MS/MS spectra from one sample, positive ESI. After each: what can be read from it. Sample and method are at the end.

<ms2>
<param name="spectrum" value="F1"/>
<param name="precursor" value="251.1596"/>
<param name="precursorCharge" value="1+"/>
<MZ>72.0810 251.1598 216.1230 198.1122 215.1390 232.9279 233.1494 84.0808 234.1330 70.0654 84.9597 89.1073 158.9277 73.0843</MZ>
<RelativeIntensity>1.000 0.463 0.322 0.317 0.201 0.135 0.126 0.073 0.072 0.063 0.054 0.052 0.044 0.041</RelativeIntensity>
<label>"C4H10N+ (C6H13NO5 lost)" "precursor" "C10H18NO4+ (H2O + NH3 lost)" "C10H16NO3+ (2 H2O + NH3 lost)" "C10H19N2O3+ (2 H2O lost)" "" "C10H21N2O4+ (H2O lost)" "C5H10N+ (C5H13NO5 lost)" "C10H20NO5+ (NH3 lost)" "C4H8N+ (C6H15NO5 lost)" "" "C4H13N2+ (C6H10O5 lost)" "" ""</label>
</ms2>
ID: Ion C10H23N2O5+, likely [M+H]+ of C10H22N2O5; structure open. Likely class: Organooxygen compounds. (p = 0.99). RT 0.2 min.

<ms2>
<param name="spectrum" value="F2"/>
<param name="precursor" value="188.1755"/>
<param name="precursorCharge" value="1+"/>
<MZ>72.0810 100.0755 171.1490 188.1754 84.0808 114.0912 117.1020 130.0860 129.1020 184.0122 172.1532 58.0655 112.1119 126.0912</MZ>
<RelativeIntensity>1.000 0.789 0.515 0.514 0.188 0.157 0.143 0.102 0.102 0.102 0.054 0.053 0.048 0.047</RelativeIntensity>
<label>"C4H10N+ (*CCCCN)" "C5H10NO+ (*CCCNC(C)=O)" "C9H19N2O+ (NH3 lost)" "precursor" "C5H10N+ (C4H12N2O lost)" "C6H12NO+ (C3H10N2 lost)" "C5H13N2O+ (*NCCCNC(C)=O)" "" "C6H13N2O+ (*CNCCCNC(C)=O)" "" "" "C3H8N+ (C6H14N2O lost)" "C7H14N+ (C2H8N2O lost)" ""</label>
</ms2>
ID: N1-Acetylspermidine, C9H21N3O, [M+H]+, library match (level 2). SMILES CC(=O)NCCCNCCCCN No standard was run, so an isomer is possible. RT 0.3 min.

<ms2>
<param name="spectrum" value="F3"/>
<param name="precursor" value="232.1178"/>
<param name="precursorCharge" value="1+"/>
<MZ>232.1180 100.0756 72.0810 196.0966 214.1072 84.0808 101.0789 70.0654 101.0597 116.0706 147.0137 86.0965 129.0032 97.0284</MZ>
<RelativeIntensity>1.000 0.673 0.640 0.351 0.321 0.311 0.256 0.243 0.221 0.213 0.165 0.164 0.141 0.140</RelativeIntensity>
<label>"precursor" "C5H10NO+ (C5H8O4 lost)" "C4H10N+ (C6H8O5 lost)" "C10H14NO3+ (2 H2O lost)" "C10H16NO4+ (H2O lost)" "C5H10N+ (C5H8O5 lost)" "" "C4H8N+ (C6H10O5 lost)" "C5H9O2+ (C5H9NO3 lost)" "C5H10NO2+ (C5H8O3 lost)" "" "C5H12N+ (C5H6O5 lost)" "" "C5H5O2+ (C5H13NO3 lost)"</label>
</ms2>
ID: Composition C10H18NO5+; not identified further. (p = 0.99). RT 0.3 min.

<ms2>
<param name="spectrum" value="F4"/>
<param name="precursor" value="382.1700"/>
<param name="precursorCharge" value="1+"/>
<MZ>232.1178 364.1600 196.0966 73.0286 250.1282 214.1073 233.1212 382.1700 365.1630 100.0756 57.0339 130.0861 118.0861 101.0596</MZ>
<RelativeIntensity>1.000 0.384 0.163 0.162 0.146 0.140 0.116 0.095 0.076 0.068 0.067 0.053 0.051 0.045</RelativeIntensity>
<label>"C10H18NO5+ (C5H10O5 lost)" "C15H26NO9+ (H2O lost)" "C10H14NO3+ (C5H14O7 lost)" "C3H5O2+" "C10H20NO6+ (C5H8O4 lost)" "C10H16NO4+ (C5H12O6 lost)" "" "precursor" "" "C5H10NO+" "C3H5O+" "C6H12NO2+" "C5H12NO2+" "C5H9O2+"</label>
</ms2>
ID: Ion C15H28NO10+, likely [M+H]+ of C15H27NO10; structure open. Likely class: Carboxylic acids and derivatives. (p = 0.96). RT 0.3 min.

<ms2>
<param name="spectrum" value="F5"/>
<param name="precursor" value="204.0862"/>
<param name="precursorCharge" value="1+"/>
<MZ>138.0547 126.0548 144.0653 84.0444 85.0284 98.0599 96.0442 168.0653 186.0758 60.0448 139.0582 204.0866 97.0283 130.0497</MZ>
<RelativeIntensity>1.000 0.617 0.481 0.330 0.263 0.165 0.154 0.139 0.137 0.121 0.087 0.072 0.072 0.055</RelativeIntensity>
<label>"C7H8NO2+ (CH6O3 lost)" "C6H8NO2+ (C2H6O3 lost)" "C6H10NO3+ (C2H4O2 lost)" "C4H6NO+ (C4H8O4 lost)" "C4H5O2+ (C4H9NO3 lost)" "C5H8NO+ (C3H6O4 lost)" "C5H6NO+ (C3H8O4 lost)" "C8H10NO3+ (2 H2O lost)" "C8H12NO4+ (H2O lost)" "C2H6NO+ (C6H8O4 lost)" "" "precursor" "C5H5O2+ (C3H9NO3 lost)" "C5H8NO3+ (C3H6O2 lost)"</label>
</ms2>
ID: Composition C8H14NO5+; not identified further. Likely class: Organooxygen compounds. May be an in-source fragment. (p = 1.00). RT 0.3 min.

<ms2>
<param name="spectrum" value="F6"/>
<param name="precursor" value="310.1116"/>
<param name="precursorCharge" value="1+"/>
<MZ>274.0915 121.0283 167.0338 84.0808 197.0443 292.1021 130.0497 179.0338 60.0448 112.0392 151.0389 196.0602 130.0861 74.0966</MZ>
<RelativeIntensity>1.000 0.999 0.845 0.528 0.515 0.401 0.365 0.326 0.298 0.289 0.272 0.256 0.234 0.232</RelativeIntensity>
<label>"C11H16NO7+ (2 H2O lost)" "C7H5O2+ (C4H15NO7 lost)" "C8H7O4+ (C3H13NO5 lost)" "" "C9H9O5+ (C2H11NO4 lost)" "C11H18NO8+ (H2O lost)" "C5H8NO3+ (C6H12O6 lost)" "C9H7O4+ (C2H13NO5 lost)" "C2H6NO+" "C5H6NO2+ (C6H14O7 lost)" "C8H7O3+ (C3H13NO6 lost)" "C9H10NO4+ (C2H10O5 lost)" "" ""</label>
</ms2>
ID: Level 2: N-acetylneuraminate | C11H19NO9 | [M+H]+ | O=C(C)NC1C(O)CC(O)(C(=O)O)OC1C(O)C(O)CO Alternative with the same formula: Aceneuramic acid (CC(=O)NC(C(O)CC(=O)C(=O)O)C(O)C(O)C(O)CO). Belongs to Organic oxygen compounds / Organooxygen compounds. RT 0.3 min.

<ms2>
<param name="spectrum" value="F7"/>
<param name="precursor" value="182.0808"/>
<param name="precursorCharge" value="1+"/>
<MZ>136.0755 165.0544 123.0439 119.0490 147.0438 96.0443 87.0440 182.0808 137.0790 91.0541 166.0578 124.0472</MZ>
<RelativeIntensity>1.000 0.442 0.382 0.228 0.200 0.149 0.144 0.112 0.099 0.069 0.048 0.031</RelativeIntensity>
<label>"C8H10NO+ (CH2O2 lost)" "C9H9O3+ (NH3 lost)" "C7H7O2+ (C2H5NO lost)" "C8H7O+ (CH5NO2 lost)" "C9H7O2+ (H2O + NH3 lost)" "" "" "precursor" "" "C7H7+ (C2H5NO3 lost)" "" ""</label>
</ms2>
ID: C9H11NO3, seen as [M+H]+. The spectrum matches Tyrosine, c1(O)ccc(CC(N)C(=O)O)cc1 (MSI level 2). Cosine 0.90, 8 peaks. RT 0.3 min.

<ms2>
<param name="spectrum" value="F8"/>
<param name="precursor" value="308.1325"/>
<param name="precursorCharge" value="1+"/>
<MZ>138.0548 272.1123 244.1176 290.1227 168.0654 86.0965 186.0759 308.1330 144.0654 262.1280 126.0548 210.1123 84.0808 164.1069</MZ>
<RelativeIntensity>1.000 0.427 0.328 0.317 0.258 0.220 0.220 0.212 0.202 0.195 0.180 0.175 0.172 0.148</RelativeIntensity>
<label>"C7H8NO2+ (C5H14O6 lost)" "C12H18NO6+ (2 H2O lost)" "C11H18NO5+ (CH2O2 + H2O lost)" "C12H20NO7+ (H2O lost)" "C8H10NO3+ (C4H12O5 lost)" "C5H12N+" "C8H12NO4+ (C4H10O4 lost)" "precursor" "C6H10NO3+ (C6H12O5 lost)" "C11H20NO6+ (CH2O2 lost)" "C6H8NO2+ (C6H14O6 lost)" "C11H16NO3+ (CH6O5 lost)" "C5H10N+" "C10H14NO+ (C2H8O7 lost)"</label>
</ms2>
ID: Ion C12H22NO8+, likely [M+H]+ of C12H21NO8; structure open. (p = 0.91). RT 0.4 min.

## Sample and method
Source: Mus musculus
Mass spectrometer: Q Exactive
Run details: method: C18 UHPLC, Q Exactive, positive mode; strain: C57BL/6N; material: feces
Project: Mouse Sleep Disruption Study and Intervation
